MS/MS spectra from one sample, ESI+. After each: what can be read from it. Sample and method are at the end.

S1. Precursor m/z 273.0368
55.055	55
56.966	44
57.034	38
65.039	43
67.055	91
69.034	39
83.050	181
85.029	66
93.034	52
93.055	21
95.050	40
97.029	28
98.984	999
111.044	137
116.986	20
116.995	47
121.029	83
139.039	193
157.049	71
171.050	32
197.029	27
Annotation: Level 3: related to the [M+H]+ ion of Glucose 6-phosphate, O=C(C(O)CO)C(O)C(O)COP(=O)(O)O, with +C (+12.0000 Da). That gives C7H13O9P ([M+H]+). The scaffold is a hypothesis. Collision energy 27.5.
Annotated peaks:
  139.039: C7H7O3+
  121.029: C7H5O2+
  111.044: C6H7O2+
  98.984: H4O4P+
  97.029: C5H5O2+
  93.034: C6H5O+
  85.029: C4H5O2+
  69.034: C4H5O+
  65.039: C5H5+
  57.034: C3H5O+

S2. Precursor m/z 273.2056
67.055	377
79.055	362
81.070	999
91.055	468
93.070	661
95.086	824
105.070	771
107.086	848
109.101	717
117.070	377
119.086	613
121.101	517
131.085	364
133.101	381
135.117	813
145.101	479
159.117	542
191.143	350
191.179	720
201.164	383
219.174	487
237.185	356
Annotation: Ion C15H29O4+, likely [M+H]+ of C15H28O4; structure open. (p = 0.92). Collision energy 27.5.
Annotated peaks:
  237.185: C15H25O2+ (2 H2O lost)
  219.174: C15H23O+ (3 H2O lost)
  201.164: C15H21+ (H8O4 lost)
  191.179: C14H23+ (CH6O4 lost)
  191.143: C13H19O+ (C2H10O3 lost)
  159.117: C12H15+
  145.101: C11H13+
  135.117: C10H15+
  133.101: C10H13+
  131.085: C10H11+
  121.101: C9H13+
  119.086: C9H11+
  117.070: C9H9+
  109.101: C8H13+
  107.086: C8H11+
  105.070: C8H9+
  95.086: C7H11+
  93.070: C7H9+
  91.055: C7H7+
  81.070: C6H9+
  79.055: C6H7+
  67.055: C5H7+

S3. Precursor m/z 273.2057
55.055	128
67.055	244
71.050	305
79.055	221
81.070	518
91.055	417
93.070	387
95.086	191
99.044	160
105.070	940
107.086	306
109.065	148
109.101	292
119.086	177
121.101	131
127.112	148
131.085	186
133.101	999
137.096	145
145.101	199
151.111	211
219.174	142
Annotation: Ion C15H29O4+, likely [M+H]+ of C15H28O4; structure open. (p = 0.92). Collision energy 27.5.
Annotated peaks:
  219.174: C15H23O+ (3 H2O lost)
  145.101: C11H13+
  137.096: C9H13O+
  133.101: C10H13+
  131.085: C10H11+
  127.112: C8H15O+
  121.101: C9H13+
  119.086: C9H11+
  109.101: C8H13+
  109.065: C7H9O+
  107.086: C8H11+
  105.070: C8H9+
  99.044: C5H7O2+
  95.086: C7H11+
  93.070: C7H9+
  91.055: C7H7+
  81.070: C6H9+
  79.055: C6H7+
  71.050: C4H7O+
  67.055: C5H7+
  55.055: C4H7+

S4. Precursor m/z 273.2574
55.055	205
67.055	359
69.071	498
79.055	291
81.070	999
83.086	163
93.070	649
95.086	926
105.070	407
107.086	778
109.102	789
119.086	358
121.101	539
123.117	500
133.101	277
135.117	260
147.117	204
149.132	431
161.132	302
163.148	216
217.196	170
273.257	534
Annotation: Composition C20H33+; not identified further. (p = 1.00). Collision energy 27.5.
Annotated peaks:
  273.257: C20H33+ (precursor)
  217.196: C16H25+ (C4H8 lost)
  163.148: C12H19+
  161.132: C12H17+
  149.132: C11H17+
  147.117: C11H15+
  135.117: C10H15+
  133.101: C10H13+
  123.117: C9H15+
  121.101: C9H13+
  119.086: C9H11+
  109.102: C8H13+
  107.086: C8H11+
  105.070: C8H9+
  95.086: C7H11+
  93.070: C7H9+
  83.086: C6H11+
  81.070: C6H9+
  79.055: C6H7+
  69.071: C5H9+
  67.055: C5H7+
  55.055: C4H7+

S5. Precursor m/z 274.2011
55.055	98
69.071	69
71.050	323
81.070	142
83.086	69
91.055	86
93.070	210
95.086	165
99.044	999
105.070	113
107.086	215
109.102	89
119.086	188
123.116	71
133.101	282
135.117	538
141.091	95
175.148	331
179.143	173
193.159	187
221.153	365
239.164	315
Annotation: Composition C14H28NO4+; not identified further. (p = 0.99). Collision energy 27.5.
Annotated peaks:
  239.164: C14H23O3+ (H2O + NH3 lost)
  221.153: C14H21O2+ (2 H2O + NH3 lost)
  193.159: C13H21O+ (CH7NO3 lost)
  179.143: C12H19O+ (C2H9NO3 lost)
  175.148: C13H19+ (CH9NO4 lost)
  141.091: C8H13O2+
  135.117: C10H15+
  133.101: C10H13+
  123.116: C9H15+
  119.086: C9H11+
  109.102: C8H13+
  107.086: C8H11+
  105.070: C8H9+
  99.044: C5H7O2+
  95.086: C7H11+
  93.070: C7H9+
  91.055: C7H7+
  83.086: C6H11+
  81.070: C6H9+
  71.050: C4H7O+
  69.071: C5H9+
  55.055: C4H7+

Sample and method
Species named by the depositors: Illicium henryi
Acquired on: Q Exactive
Project: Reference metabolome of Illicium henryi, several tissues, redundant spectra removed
